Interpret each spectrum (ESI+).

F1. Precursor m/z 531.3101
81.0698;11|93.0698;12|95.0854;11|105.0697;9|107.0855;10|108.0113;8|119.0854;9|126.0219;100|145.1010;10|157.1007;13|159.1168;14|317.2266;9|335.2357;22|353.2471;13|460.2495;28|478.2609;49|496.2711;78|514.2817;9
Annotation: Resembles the [M+NH4]+ spectrum of a known compound (CC(CCC(=O)O)C1CCC2C3C(O)CC4CC(NCCS(=O)(=O)O)CCC4(C)C3CC(O)C12C, m/z 533.3255); the precursor differs by -H2. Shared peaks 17, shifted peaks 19. Formula C26H43NO7S, [M+NH4]+. Reads as two fewer hydrogens (one more ring or double bond). Treat the relationship as a lead only. RT = 5.8 min.
Peak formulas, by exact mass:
  81.0698 C6H9+
  93.0698 C7H9+
  95.0854 C7H11+
  105.0697 C8H9+
  107.0855 C8H11+
  108.0113 C2H6NO2S+
  119.0854 C9H11+
  126.0219 C2H8NO3S+
  145.1010 C11H13+
  157.1007 C12H13+
  159.1168 C12H15+
  317.2266 C24H29+
  460.2495 C26H38NO4S+ (loss of H9NO3)
  478.2609 C26H40NO5S+ (loss of 2 H2O + NH3)
  496.2711 C26H42NO6S+ (loss of H2O + NH3)
  514.2817 C26H44NO7S+ (loss of NH3)

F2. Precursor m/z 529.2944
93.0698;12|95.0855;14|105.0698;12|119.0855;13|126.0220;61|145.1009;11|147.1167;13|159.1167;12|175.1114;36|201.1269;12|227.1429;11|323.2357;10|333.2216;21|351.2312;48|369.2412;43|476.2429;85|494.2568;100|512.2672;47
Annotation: Likely formula C26H41NO7S ([M+NH4]+, ion C26H45N2O7S+). Estimated probability 0.96. RT = 5.8 min.
Peak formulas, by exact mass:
  93.0698 C7H9+
  95.0855 C7H11+
  105.0698 C8H9+
  119.0855 C9H11+
  126.0220 C2H8NO3S+
  145.1009 C11H13+
  147.1167 C11H15+
  159.1167 C12H15+
  175.1114 C12H15O+
  201.1269 C14H17O+
  227.1429 C16H19O+
  333.2216 C24H29O+
  494.2568 C26H40NO6S+ (loss of H2O + NH3)
  512.2672 C26H42NO7S+ (loss of NH3)

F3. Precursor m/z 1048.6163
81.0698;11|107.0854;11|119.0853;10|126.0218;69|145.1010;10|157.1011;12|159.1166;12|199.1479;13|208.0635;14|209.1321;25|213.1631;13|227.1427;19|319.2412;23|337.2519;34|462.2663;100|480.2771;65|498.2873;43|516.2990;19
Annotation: The ion is C52H94N3O14S2+. This ion alone may not settle the call. Estimated probability 0.95. RT = 5.8 min.
Peak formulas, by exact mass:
  81.0698 C6H9+
  107.0854 C8H11+
  119.0853 C9H11+
  126.0218 C2H8NO3S+
  145.1010 C11H13+
  157.1011 C12H13+
  159.1166 C12H15+
  199.1479 C15H19+
  208.0635 C7H14NO4S+
  213.1631 C16H21+
  227.1427 C16H19O+
  480.2771 C26H42NO5S+
  498.2873 C26H44NO6S+

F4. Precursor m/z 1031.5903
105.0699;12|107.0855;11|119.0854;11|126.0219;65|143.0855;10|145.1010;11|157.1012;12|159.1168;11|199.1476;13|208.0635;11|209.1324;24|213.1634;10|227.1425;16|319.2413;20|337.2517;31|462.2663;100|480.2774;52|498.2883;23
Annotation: The ion is C52H91N2O14S2+. Estimated probability 1.00. RT = 5.8 min.
Peak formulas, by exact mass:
  105.0699 C8H9+
  107.0855 C8H11+
  119.0854 C9H11+
  126.0219 C2H8NO3S+
  143.0855 C11H11+
  145.1010 C11H13+
  157.1012 C12H13+
  159.1168 C12H15+
  199.1476 C15H19+
  208.0635 C7H14NO4S+
  213.1634 C16H21+
  227.1425 C16H19O+
  462.2663 C26H40NO4S+
  480.2774 C26H42NO5S+
  498.2883 C26H44NO6S+
Chance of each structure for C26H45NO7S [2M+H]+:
  Taurocholic acid, CC(CCC(=O)NCCS(=O)(=O)O)C1CCC2C3C(O)CC4CC(O)CCC4(C)C3CC(O)C12C: 0.30
  something else: 0.70

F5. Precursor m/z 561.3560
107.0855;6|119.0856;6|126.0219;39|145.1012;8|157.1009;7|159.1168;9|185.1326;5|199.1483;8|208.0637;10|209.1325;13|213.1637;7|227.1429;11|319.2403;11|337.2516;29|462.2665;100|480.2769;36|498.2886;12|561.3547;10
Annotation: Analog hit: Taurocholic acid | CC(CCC(=O)NCCS(=O)(=O)O)C1CCC2C3C(O)CC4CC(O)CCC4(C)C3CC(O)C12C | [M+NH4]+ | delta +28.0313 | +C2H4. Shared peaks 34, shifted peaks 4. Likely C28H49NO7S, observed as [M+NH4]+. Treat the relationship as a lead only. RT = 5.8 min.
Peak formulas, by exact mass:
  107.0855 C8H11+
  119.0856 C9H11+
  126.0219 C2H8NO3S+
  145.1012 C11H13+
  157.1009 C12H13+
  159.1168 C12H15+
  185.1326 C14H17+
  199.1483 C15H19+
  208.0637 C7H14NO4S+
  213.1637 C16H21+
  227.1429 C16H19O+
  319.2403 C16H35N2O2S+
  337.2516 C16H37N2O3S+
  462.2665 C26H40NO4S+ (loss of C2H13NO3)
  480.2769 C26H42NO5S+ (loss of C2H11NO2)
  498.2886 C26H44NO6S+ (loss of C2H9NO)
  561.3547 C28H53N2O7S+ precursor

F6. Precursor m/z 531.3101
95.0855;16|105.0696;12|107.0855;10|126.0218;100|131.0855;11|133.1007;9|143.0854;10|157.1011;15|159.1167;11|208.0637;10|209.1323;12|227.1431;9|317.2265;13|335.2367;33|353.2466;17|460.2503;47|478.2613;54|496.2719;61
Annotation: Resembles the [M+NH4]+ spectrum of a known compound (CC(CCC(=O)O)C1CCC2C3C(O)CC4CC(NCCS(=O)(=O)O)CCC4(C)C3CCC12C, m/z 517.3306); the precursor differs by +O -H2. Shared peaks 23, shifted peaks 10. Formula C26H43NO7S, [M+NH4]+. Likely change: CH2 oxidized to a carbonyl. The formula is firmer than the structure. RT = 5.9 min.
Peak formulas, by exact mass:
  95.0855 C7H11+
  105.0696 C8H9+
  107.0855 C8H11+
  126.0218 C2H8NO3S+
  131.0855 C10H11+
  133.1007 C10H13+
  143.0854 C11H11+
  159.1167 C12H15+
  227.1431 C16H19O+
  460.2503 C26H38NO4S+ (loss of H9NO3)
  478.2613 C26H40NO5S+ (loss of 2 H2O + NH3)
  496.2719 C26H42NO6S+ (loss of H2O + NH3)

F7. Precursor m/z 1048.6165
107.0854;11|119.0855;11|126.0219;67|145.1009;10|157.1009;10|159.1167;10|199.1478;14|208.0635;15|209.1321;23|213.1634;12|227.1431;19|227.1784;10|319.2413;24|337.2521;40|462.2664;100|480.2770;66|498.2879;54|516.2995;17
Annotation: The ion is C52H94N3O14S2+. This ion alone may not settle the call. Estimated probability 0.98. RT = 5.9 min.
Peak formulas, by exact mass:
  107.0854 C8H11+
  119.0855 C9H11+
  126.0219 C2H8NO3S+
  145.1009 C11H13+
  157.1009 C12H13+
  159.1167 C12H15+
  199.1478 C15H19+
  208.0635 C7H14NO4S+
  213.1634 C16H21+
  227.1431 C16H19O+
  227.1784 C17H23+
  480.2770 C26H42NO5S+
  498.2879 C26H44NO6S+

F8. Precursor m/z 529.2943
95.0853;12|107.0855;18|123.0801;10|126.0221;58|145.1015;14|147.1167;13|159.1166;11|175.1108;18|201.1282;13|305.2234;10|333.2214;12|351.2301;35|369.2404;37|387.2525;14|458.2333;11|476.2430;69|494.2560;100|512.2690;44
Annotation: Likely formula C26H41NO7S ([M+NH4]+, ion C26H45N2O7S+). Class: Steroids and steroid derivatives. Estimated probability 0.95. RT = 5.9 min.
Peak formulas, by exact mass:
  95.0853 C7H11+
  107.0855 C8H11+
  123.0801 C8H11O+
  126.0221 C2H8NO3S+
  145.1015 C11H13+
  147.1167 C11H15+
  159.1166 C12H15+
  175.1108 C12H15O+
  351.2301 C16H35N2O4S+
  369.2404 C16H37N2O5S+
  387.2525 C24H35O4+
  458.2333 C23H38O7S+•
  494.2560 C26H40NO6S+ (loss of H2O + NH3)

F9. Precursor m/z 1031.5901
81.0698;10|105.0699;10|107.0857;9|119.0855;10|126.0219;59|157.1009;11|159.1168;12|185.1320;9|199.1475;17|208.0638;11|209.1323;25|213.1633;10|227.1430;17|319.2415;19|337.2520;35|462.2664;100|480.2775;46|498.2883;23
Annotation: The ion is C52H91N2O14S2+. Estimated probability 1.00. RT = 5.9 min.
Peak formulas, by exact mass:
  81.0698 C6H9+
  105.0699 C8H9+
  107.0857 C8H11+
  119.0855 C9H11+
  126.0219 C2H8NO3S+
  157.1009 C12H13+
  159.1168 C12H15+
  185.1320 C14H17+
  199.1475 C15H19+
  208.0638 C7H14NO4S+
  213.1633 C16H21+
  227.1430 C16H19O+
  462.2664 C26H40NO4S+
  480.2775 C26H42NO5S+
  498.2883 C26H44NO6S+
Chance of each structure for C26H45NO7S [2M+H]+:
  taurohyocholic acid, CC(CCC(=O)NCCS(=O)(=O)O)C1CCC2C3C(O)C(O)C4CC(O)CCC4(C)C3CCC12C: 0.30
  something else: 0.70

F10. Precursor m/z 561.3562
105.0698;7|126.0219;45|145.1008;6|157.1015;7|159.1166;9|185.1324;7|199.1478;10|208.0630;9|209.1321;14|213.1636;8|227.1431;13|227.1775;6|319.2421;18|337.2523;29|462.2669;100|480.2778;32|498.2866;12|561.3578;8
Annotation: Level 3: related to the [M+NH4]+ ion of Taurocholic acid, CC(CCC(=O)NCCS(=O)(=O)O)C1CCC2C3C(O)CC4CC(O)CCC4(C)C3CC(O)C12C, with +C2H4 (+28.0313 Da). 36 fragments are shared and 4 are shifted. Ion C28H53N2O7S+, neutral C28H49NO7S. The scaffold is a hypothesis. RT = 5.9 min.
Peak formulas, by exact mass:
  105.0698 C8H9+
  126.0219 C2H8NO3S+
  145.1008 C11H13+
  157.1015 C12H13+
  159.1166 C12H15+
  185.1324 C14H17+
  199.1478 C15H19+
  213.1636 C16H21+
  227.1431 C16H19O+
  319.2421 C16H35N2O2S+
  337.2523 C16H37N2O3S+
  462.2669 C26H40NO4S+ (loss of C2H13NO3)
  480.2778 C26H42NO5S+ (loss of C2H11NO2)
  498.2866 C26H44NO6S+ (loss of C2H9NO)
  561.3578 C28H53N2O7S+ precursor

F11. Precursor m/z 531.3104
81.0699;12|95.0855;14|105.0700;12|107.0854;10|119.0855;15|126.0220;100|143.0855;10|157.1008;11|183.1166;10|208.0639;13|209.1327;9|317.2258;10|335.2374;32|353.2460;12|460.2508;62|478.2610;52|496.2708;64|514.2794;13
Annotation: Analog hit: a known compound | CC(CCC(=O)O)C1CCC2C3C(O)CC4CC(NCCS(=O)(=O)O)CCC4(C)C3CCC12C | [M+NH4]+ | delta +13.9793 | +O -H2. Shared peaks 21, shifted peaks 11. So [M+NH4]+ of C26H43NO7S. Suggests CH2 oxidized to a carbonyl. The link is tentative. RT = 5.9 min.
Peak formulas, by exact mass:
  81.0699 C6H9+
  95.0855 C7H11+
  105.0700 C8H9+
  107.0854 C8H11+
  119.0855 C9H11+
  126.0220 C2H8NO3S+
  143.0855 C11H11+
  335.2374 C24H31O+
  460.2508 C26H38NO4S+ (loss of H9NO3)
  478.2610 C26H40NO5S+ (loss of 2 H2O + NH3)
  496.2708 C26H42NO6S+ (loss of H2O + NH3)

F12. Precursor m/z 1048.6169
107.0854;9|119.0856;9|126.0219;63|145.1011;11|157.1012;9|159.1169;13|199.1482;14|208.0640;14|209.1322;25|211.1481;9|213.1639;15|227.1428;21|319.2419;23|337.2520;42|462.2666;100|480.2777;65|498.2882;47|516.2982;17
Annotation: The ion is C52H94N3O14S2+. This ion alone may not settle the call. Estimated probability 0.97. RT = 5.9 min.
Peak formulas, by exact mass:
  107.0854 C8H11+
  119.0856 C9H11+
  126.0219 C2H8NO3S+
  145.1011 C11H13+
  157.1012 C12H13+
  159.1169 C12H15+
  199.1482 C15H19+
  208.0640 C7H14NO4S+
  211.1481 C16H19+
  213.1639 C16H21+
  227.1428 C16H19O+
  480.2777 C26H42NO5S+
  516.2982 C26H46NO7S+

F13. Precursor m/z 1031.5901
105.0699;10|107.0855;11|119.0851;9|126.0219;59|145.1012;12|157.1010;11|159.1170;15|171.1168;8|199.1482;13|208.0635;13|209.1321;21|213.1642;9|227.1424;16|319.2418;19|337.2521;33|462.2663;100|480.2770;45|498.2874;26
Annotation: The ion is C52H91N2O14S2+. Class: Steroids and steroid derivatives. Estimated probability 1.00. RT = 6.0 min.
Peak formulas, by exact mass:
  105.0699 C8H9+
  107.0855 C8H11+
  119.0851 C9H11+
  126.0219 C2H8NO3S+
  145.1012 C11H13+
  157.1010 C12H13+
  159.1170 C12H15+
  171.1168 C13H15+
  199.1482 C15H19+
  208.0635 C7H14NO4S+
  213.1642 C16H21+
  227.1424 C16H19O+
  462.2663 C26H40NO4S+
  480.2770 C26H42NO5S+
  498.2874 C26H44NO6S+
Chance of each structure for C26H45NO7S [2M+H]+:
  taurohyocholic acid, CC(CCC(=O)NCCS(=O)(=O)O)C1CCC2C3C(O)C(O)C4CC(O)CCC4(C)C3CCC12C: 0.30
  something else: 0.70

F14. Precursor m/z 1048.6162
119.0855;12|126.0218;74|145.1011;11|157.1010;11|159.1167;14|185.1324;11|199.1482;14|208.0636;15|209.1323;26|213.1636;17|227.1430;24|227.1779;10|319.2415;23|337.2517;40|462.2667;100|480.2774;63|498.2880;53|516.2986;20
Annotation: The ion is C52H94N3O14S2+. This ion alone may not settle the call. Estimated probability 0.98. RT = 6.0 min.
Peak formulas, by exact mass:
  119.0855 C9H11+
  126.0218 C2H8NO3S+
  145.1011 C11H13+
  157.1010 C12H13+
  159.1167 C12H15+
  185.1324 C14H17+
  199.1482 C15H19+
  208.0636 C7H14NO4S+
  213.1636 C16H21+
  227.1430 C16H19O+
  480.2774 C26H42NO5S+
  498.2880 C26H44NO6S+

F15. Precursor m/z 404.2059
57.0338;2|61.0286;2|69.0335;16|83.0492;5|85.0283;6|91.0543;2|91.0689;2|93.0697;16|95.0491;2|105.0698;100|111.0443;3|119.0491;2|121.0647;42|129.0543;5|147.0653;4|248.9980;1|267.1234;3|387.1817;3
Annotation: Likely formula C22H26O6 ([M+NH4]+, ion C22H30NO6+). Estimated probability 0.97. RT = 6.0 min.
Peak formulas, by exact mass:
  69.0335 C4H5O+
  83.0492 C5H7O+
  85.0283 C4H5O2+
  93.0697 C7H9+
  105.0698 C8H9+
  121.0647 C8H9O+
  129.0543 C6H9O3+
  147.0653 C6H11O4+
Chance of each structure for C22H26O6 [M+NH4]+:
  Cc1ccc(C2OC3COC(c4ccc(C)cc4)OC3C(C(O)CO)O2)cc1: 0.47
  Cc1ccc(C2OCC(C(O)C(O)C3COC(c4ccc(C)cc4)O3)O2)cc1: 0.09
  Cc1ccccc1C1OC2COC(c3ccccc3C)OC2C(C(O)CO)O1: 0.04
  Cc1ccc(C2OCC(C3OC(c4ccc(C)cc4)OC3C(O)CO)O2)cc1: 0.03
  something else: 0.37

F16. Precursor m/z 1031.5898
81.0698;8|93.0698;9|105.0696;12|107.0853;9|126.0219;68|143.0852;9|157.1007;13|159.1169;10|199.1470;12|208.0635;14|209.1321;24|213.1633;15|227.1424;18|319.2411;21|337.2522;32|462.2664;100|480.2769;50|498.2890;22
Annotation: The ion is C52H91N2O14S2+. Estimated probability 1.00. RT = 6.0 min.
Peak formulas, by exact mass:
  81.0698 C6H9+
  93.0698 C7H9+
  105.0696 C8H9+
  107.0853 C8H11+
  126.0219 C2H8NO3S+
  143.0852 C11H11+
  157.1007 C12H13+
  159.1169 C12H15+
  199.1470 C15H19+
  208.0635 C7H14NO4S+
  213.1633 C16H21+
  227.1424 C16H19O+
  462.2664 C26H40NO4S+
  480.2769 C26H42NO5S+
Chance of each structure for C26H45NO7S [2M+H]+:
  taurohyocholic acid, CC(CCC(=O)NCCS(=O)(=O)O)C1CCC2C3C(O)C(O)C4CC(O)CCC4(C)C3CCC12C: 0.30
  something else: 0.70

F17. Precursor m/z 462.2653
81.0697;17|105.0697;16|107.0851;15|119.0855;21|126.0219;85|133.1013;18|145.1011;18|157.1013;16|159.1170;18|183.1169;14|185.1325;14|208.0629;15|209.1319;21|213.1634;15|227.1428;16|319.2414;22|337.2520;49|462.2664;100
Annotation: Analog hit: Taurocholic acid | CC(CCC(=O)NCCS(=O)(=O)O)C1CCC2C3C(O)CC4CC(O)CCC4(C)C3CC(O)C12C | [M+H-2H2O]+ | delta -18.0106 | -H2O. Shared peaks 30, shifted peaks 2. That gives C26H40NO4S+. The formula is firmer than the structure. May be an in-source fragment of F14. RT = 6.0 min.
Peak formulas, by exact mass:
  81.0697 C6H9+
  105.0697 C8H9+
  107.0851 C8H11+
  119.0855 C9H11+
  126.0219 C2H8NO3S+
  133.1013 C10H13+
  145.1011 C11H13+
  157.1013 C12H13+
  159.1170 C12H15+
  183.1169 C14H15+
  185.1325 C14H17+
  208.0629 C7H14NO4S+
  209.1319 C16H17+
  213.1634 C16H21+
  319.2414 C24H31+
  337.2520 C24H33O+
  462.2664 C26H40NO4S+ precursor

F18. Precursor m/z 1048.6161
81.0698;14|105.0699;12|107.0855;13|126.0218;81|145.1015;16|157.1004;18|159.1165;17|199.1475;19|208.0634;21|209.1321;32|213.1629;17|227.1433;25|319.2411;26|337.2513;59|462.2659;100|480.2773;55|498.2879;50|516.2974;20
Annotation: The ion is C52H94N3O14S2+. This ion alone may not settle the call. Estimated probability 0.98. RT = 6.0 min.
Peak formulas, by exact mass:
  81.0698 C6H9+
  105.0699 C8H9+
  107.0855 C8H11+
  126.0218 C2H8NO3S+
  145.1015 C11H13+
  157.1004 C12H13+
  159.1165 C12H15+
  199.1475 C15H19+
  208.0634 C7H14NO4S+
  213.1629 C16H21+
  227.1433 C16H19O+
  480.2773 C26H42NO5S+
  498.2879 C26H44NO6S+

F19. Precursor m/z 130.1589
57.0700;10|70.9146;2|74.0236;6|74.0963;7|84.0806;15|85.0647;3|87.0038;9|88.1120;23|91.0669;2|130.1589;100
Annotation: The ion is C8H20N+. Estimated probability 0.99. RT = 6.1 min.
Peak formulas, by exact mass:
  57.0700 C4H9+ (loss of C4H11N)
  74.0963 C4H12N+ (loss of C4H8)
  88.1120 C5H14N+ (loss of C3H6)
  130.1589 C8H20N+ precursor

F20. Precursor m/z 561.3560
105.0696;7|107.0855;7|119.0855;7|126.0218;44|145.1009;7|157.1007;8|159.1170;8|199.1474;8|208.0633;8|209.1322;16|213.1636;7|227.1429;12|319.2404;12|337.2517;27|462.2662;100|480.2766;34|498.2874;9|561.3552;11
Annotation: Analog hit: Taurocholic acid | CC(CCC(=O)NCCS(=O)(=O)O)C1CCC2C3C(O)CC4CC(O)CCC4(C)C3CC(O)C12C | [M+NH4]+ | delta +28.0313 | +C2H4. (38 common, 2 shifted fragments) That gives C28H49NO7S ([M+NH4]+). The formula is firmer than the structure. RT = 6.1 min.
Peak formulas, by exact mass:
  105.0696 C8H9+
  107.0855 C8H11+
  119.0855 C9H11+
  126.0218 C2H8NO3S+
  145.1009 C11H13+
  157.1007 C12H13+
  159.1170 C12H15+
  199.1474 C15H19+
  208.0633 C7H14NO4S+
  213.1636 C16H21+
  227.1429 C16H19O+
  319.2404 C16H35N2O2S+
  337.2517 C16H37N2O3S+
  462.2662 C26H40NO4S+ (loss of C2H13NO3)
  480.2766 C26H42NO5S+ (loss of C2H11NO2)
  498.2874 C26H44NO6S+ (loss of C2H9NO)
  561.3552 C28H53N2O7S+ precursor

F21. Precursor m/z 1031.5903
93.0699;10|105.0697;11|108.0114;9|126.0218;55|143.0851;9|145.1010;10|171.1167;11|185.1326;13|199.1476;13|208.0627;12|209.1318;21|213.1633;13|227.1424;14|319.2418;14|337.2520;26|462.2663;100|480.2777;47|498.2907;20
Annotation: The ion is C52H91N2O14S2+. Estimated probability 1.00. RT = 6.1 min.
Peak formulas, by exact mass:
  93.0699 C7H9+
  105.0697 C8H9+
  108.0114 C2H6NO2S+
  126.0218 C2H8NO3S+
  143.0851 C11H11+
  145.1010 C11H13+
  171.1167 C13H15+
  185.1326 C14H17+
  199.1476 C15H19+
  213.1633 C16H21+
  227.1424 C16H19O+
  462.2663 C26H40NO4S+
  480.2777 C26H42NO5S+
Chance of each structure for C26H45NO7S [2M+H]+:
  Taurocholic acid, CC(CCC(=O)NCCS(=O)(=O)O)C1CCC2C3C(O)CC4CC(O)CCC4(C)C3CC(O)C12C: 0.30
  something else: 0.70

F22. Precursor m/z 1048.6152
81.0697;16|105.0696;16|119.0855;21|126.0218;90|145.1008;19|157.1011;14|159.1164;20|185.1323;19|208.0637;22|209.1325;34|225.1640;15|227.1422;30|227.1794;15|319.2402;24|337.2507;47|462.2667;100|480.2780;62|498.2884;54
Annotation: The ion is C52H94N3O14S2+. This ion alone may not settle the call. Estimated probability 0.97. RT = 6.1 min.
Peak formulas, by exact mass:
  81.0697 C6H9+
  105.0696 C8H9+
  119.0855 C9H11+
  126.0218 C2H8NO3S+
  145.1008 C11H13+
  157.1011 C12H13+
  159.1164 C12H15+
  185.1323 C14H17+
  208.0637 C7H14NO4S+
  225.1640 C17H21+
  227.1422 C16H19O+
  227.1794 C17H23+
  319.2402 C16H35N2O2S+
  480.2780 C26H42NO5S+

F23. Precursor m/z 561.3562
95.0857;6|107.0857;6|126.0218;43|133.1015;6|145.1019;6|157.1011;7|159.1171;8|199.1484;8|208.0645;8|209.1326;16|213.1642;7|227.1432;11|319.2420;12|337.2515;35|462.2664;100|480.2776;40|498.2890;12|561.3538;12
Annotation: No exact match. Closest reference: Taurocholic acid, CC(CCC(=O)NCCS(=O)(=O)O)C1CCC2C3C(O)CC4CC(O)CCC4(C)C3CC(O)C12C ([M+NH4]+ 533.3255), shifted by +28.0313 (+C2H4). 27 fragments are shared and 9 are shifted. Ion C28H53N2O7S+, neutral C28H49NO7S. The scaffold is a hypothesis. RT = 6.1 min.
Peak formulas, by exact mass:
  95.0857 C7H11+
  107.0857 C8H11+
  126.0218 C2H8NO3S+
  133.1015 C10H13+
  145.1019 C11H13+
  157.1011 C12H13+
  159.1171 C12H15+
  199.1484 C15H19+
  208.0645 C7H14NO4S+
  213.1642 C16H21+
  227.1432 C16H19O+
  319.2420 C16H35N2O2S+
  337.2515 C16H37N2O3S+
  462.2664 C26H40NO4S+ (loss of C2H13NO3)
  480.2776 C26H42NO5S+ (loss of C2H11NO2)
  498.2890 C26H44NO6S+ (loss of C2H9NO)
  561.3538 C28H53N2O7S+ precursor

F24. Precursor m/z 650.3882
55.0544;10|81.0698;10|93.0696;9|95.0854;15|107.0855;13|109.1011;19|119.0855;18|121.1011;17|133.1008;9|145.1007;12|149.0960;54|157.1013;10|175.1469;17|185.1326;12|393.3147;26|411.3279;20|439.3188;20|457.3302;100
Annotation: Likely formula C35H52O10 ([M+NH4]+, ion C35H56NO10+). Estimated probability 0.93. RT = 6.2 min.
Peak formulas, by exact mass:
  55.0544 C4H7+
  81.0698 C6H9+
  93.0696 C7H9+
  95.0854 C7H11+
  107.0855 C8H11+
  109.1011 C8H13+
  119.0855 C9H11+
  121.1011 C9H13+
  133.1008 C10H13+
  145.1007 C11H13+
  149.0960 C10H13O+
  157.1013 C12H13+
  185.1326 C14H17+
  393.3147 C28H41O+
  439.3188 C29H43O3+
  457.3302 C29H45O4+

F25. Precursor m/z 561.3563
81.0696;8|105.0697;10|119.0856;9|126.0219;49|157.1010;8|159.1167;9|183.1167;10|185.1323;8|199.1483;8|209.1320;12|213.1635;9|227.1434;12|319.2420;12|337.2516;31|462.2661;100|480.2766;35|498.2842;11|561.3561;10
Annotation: Level 3: related to the [M+NH4]+ ion of Taurocholic acid, CC(CCC(=O)NCCS(=O)(=O)O)C1CCC2C3C(O)CC4CC(O)CCC4(C)C3CC(O)C12C, with +C2H4 (+28.0313 Da). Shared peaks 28, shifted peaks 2. So [M+NH4]+ of C28H49NO7S. The link is tentative. RT = 6.2 min.
Peak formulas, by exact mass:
  81.0696 C6H9+
  105.0697 C8H9+
  119.0856 C9H11+
  126.0219 C2H8NO3S+
  157.1010 C12H13+
  159.1167 C12H15+
  183.1167 C14H15+
  185.1323 C14H17+
  199.1483 C15H19+
  213.1635 C16H21+
  227.1434 C16H19O+
  319.2420 C16H35N2O2S+
  337.2516 C16H37N2O3S+
  462.2661 C26H40NO4S+ (loss of C2H13NO3)
  480.2766 C26H42NO5S+ (loss of C2H11NO2)
  561.3561 C28H53N2O7S+ precursor

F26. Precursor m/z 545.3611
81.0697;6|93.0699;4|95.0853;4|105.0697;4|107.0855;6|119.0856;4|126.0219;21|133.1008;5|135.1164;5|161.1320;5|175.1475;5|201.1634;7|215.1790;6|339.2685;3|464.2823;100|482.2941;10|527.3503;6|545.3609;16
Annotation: The ion is C28H53N2O6S+. Class: Steroids and steroid derivatives. Estimated probability 0.93. RT = 6.2 min.
Peak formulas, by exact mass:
  81.0697 C6H9+
  95.0853 C7H11+
  105.0697 C8H9+
  107.0855 C8H11+
  126.0219 C2H8NO3S+
  133.1008 C10H13+
  135.1164 C10H15+
  161.1320 C12H17+
  175.1475 C13H19+
  201.1634 C15H21+
  215.1790 C16H23+
  464.2823 C26H42NO4S+ (loss of C2H11NO2)
  482.2941 C26H44NO5S+ (loss of C2H9NO)
  527.3503 C28H51N2O5S+ (loss of H2O)
  545.3609 C28H53N2O6S+ precursor

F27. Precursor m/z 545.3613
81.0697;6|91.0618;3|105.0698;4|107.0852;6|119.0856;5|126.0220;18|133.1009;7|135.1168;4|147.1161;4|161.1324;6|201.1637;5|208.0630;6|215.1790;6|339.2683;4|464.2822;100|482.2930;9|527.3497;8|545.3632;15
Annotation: The ion is C28H53N2O6S+. Class: Steroids and steroid derivatives. Estimated probability 0.93. RT = 6.3 min.
Peak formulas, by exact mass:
  81.0697 C6H9+
  105.0698 C8H9+
  107.0852 C8H11+
  119.0856 C9H11+
  126.0220 C2H8NO3S+
  133.1009 C10H13+
  161.1324 C12H17+
  201.1637 C15H21+
  208.0630 C7H14NO4S+
  215.1790 C16H23+
  464.2822 C26H42NO4S+ (loss of C2H11NO2)
  482.2930 C26H44NO5S+ (loss of C2H9NO)
  527.3497 C28H51N2O5S+ (loss of H2O)
  545.3632 C28H53N2O6S+ precursor

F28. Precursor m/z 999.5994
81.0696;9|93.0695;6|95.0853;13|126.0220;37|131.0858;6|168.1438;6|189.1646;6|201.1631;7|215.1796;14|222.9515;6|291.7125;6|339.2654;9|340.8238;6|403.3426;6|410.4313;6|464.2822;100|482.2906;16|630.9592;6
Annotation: The ion is C52H91N2O12S2+. Class: Steroids and steroid derivatives. Estimated probability 0.99. RT = 6.3 min.
Peak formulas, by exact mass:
  81.0696 C6H9+
  93.0695 C7H9+
  95.0853 C7H11+
  126.0220 C2H8NO3S+
  131.0858 C10H11+
  201.1631 C15H21+
  215.1796 C16H23+
  464.2822 C26H42NO4S+
Chance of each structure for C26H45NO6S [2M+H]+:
  Taurodeoxycholic acid, CC(CCC(=O)NCCS(=O)(=O)O)C1CCC2C3CCC4CC(O)CCC4(C)C3CC(O)C12C: 0.30
  Taurochenodeoxycholic acid, CC(CCC(=O)NCCS(=O)(=O)O)C1CCC2C3C(O)CC4CC(O)CCC4(C)C3CCC12C: 0.08
  something else: 0.62

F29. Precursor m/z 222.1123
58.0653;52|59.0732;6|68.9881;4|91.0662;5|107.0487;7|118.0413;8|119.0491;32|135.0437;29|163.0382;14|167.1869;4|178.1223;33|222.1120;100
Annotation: The ion is C12H16NO3+. Estimated probability 1.00. RT = 6.4 min.
Peak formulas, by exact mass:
  58.0653 C3H8N+
  107.0487 C7H7O+
  118.0413 C8H6O+•
  119.0491 C8H7O+
  135.0437 C8H7O2+ (loss of C4H9NO)
  163.0382 C9H7O3+ (loss of C3H9N)
  178.1223 C11H16NO+ (loss of CO2)
  222.1120 C12H16NO3+ precursor

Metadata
Organism: Mus musculus
Mass spectrometer: Q Exactive
Study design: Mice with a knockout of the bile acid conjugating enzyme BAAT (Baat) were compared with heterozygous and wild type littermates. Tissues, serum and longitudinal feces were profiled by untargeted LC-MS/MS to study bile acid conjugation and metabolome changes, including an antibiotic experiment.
Extract: 70% methanol
Material: gallbladder
Genotype: wild type
Project: BAAT knockout mouse metabolome
MassIVE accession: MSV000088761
